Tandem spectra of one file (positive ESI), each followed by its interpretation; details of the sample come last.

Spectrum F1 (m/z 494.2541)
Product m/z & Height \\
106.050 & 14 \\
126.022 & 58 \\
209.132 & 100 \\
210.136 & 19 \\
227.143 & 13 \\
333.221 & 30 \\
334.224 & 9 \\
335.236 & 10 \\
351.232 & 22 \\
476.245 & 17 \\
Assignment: Ion formula C26H40NO6S+; adduct and structure open. Retention 3.6 min.
Assigned peaks: 106.050 = C3H8NO3+; 126.022 = C2H8NO3S+; 209.132 = C16H17+; 227.143 = C16H19O+; 333.221 = C24H29O+; 335.236 = C24H31O+; 351.232 = C24H31O2+; 476.245 = C26H38NO5S+
Structure candidates, most likely first: CC(CCC(=O)NCCS(=O)(=O)O)C1CCC2C3C(O)CC4=CC(=O)CCC4(C)C3CC(O)C12C as [M+H-H2O]+ (in silico) 12%; CC(CCC(=O)NCCS(=O)(=O)O)C1CCC2C3C=CC4=CC(=O)CCC4(C)C3CC(O)C12C as [M+H]+ (in silico) 9%; something else 79%

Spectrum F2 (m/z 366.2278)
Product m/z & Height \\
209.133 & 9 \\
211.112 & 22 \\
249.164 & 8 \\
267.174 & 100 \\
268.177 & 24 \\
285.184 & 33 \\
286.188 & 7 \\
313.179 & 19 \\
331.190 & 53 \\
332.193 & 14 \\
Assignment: C20H32NO5+; most likely C20H28O5 as [M+NH4]+. No structure assigned. Retention 3.5 min.
Assigned peaks: 249.164 = C19H21+; 267.174 = C19H23O+; 285.184 = C19H25O2+; 313.179 = C20H25O3+; 331.190 = C20H27O4+

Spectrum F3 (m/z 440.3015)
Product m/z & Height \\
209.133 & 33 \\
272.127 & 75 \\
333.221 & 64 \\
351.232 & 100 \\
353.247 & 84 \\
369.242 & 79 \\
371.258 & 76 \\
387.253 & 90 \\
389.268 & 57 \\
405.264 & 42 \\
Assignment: Ion formula C24H42NO6+; adduct and structure open. Class: Steroids and steroid derivatives. Retention 3.5 min.
Assigned peaks: 209.133 = C16H17+; 351.232 = C24H31O2+; 369.242 = C24H33O3+; 387.253 = C24H35O4+; 405.264 = C24H37O5+

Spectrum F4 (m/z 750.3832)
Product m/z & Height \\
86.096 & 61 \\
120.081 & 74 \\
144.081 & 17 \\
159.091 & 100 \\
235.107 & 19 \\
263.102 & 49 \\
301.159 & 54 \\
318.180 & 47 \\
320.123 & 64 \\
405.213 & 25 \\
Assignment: C38H52N7O9+; most likely C38H51N7O9 as [M+H]+. No structure assigned. Retention 3.5 min.
Assigned peaks: 86.096 = C5H12N+; 120.081 = C8H10N+; 144.081 = C10H10N+; 159.091 = C10H11N2+; 235.107 = C12H15N2O3+; 263.102 = C13H15N2O4+; 318.180 = C17H24N3O3+

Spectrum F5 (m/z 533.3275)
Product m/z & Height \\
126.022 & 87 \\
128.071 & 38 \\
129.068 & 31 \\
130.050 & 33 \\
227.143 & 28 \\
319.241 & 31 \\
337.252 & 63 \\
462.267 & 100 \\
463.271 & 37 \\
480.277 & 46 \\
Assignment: Level 3: C26H45NO7S | [M+NH4]+ | Taurocholic acid or isomer | CC(CCC(=O)NCCS(=O)(=O)O)C1CCC2C3C(O)CC4CC(O)CCC4(C)C3CC(O)C12C. Retention 3.6 min.
Assigned peaks: 126.022 = C2H8NO3S+; 227.143 = C16H19O+; 462.267 = C26H40NO4S+; 480.277 = C26H42NO5S+

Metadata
Species: Mus musculus
Mass spectrometer: Q-Exactive
Preparation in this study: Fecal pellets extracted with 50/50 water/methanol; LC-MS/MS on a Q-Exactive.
Latitude and longitude as deposited: 32.84 N, 117.26 W
Cage: 3
Genotype: LDLR knockout
Time: collection 7
Treatment: room air control
Dose: 8 weeks
Medium: high-fat diet
Material: feces
Extract: 50/50 water/methanol
Setting: On counter
Data set: Mouse Fecal Metabolites
